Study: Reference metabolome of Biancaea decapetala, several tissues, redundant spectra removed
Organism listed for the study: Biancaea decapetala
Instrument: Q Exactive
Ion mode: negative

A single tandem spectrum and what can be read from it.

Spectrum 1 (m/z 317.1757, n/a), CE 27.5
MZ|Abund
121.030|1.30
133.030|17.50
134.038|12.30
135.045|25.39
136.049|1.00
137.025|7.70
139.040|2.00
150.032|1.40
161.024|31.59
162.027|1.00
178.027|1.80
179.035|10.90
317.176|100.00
Likely formula C19H26O4 ([M-H]-, ion C19H25O4-).
Chance of each structure for C19H26O4 [M-H]-: CC(C)=CCCC(C)CCOC(=O)C=Cc1ccc(O)c(O)c1 (in silico) 20%; CC1CCC(C(C)C)C(OC(=O)C=Cc2ccc(O)c(O)c2)C1 7%; something else 73%
Annotated peaks: m/z 317.176 C19H25O4- (precursor); m/z 179.035 C9H7O4-; m/z 161.024 C9H5O3-; m/z 139.040 C7H7O3-; m/z 137.025 C7H5O3-; m/z 135.045 C8H7O2-; m/z 134.038 C8H6O2-•; m/z 133.030 C8H5O2-; m/z 121.030 C7H5O2-
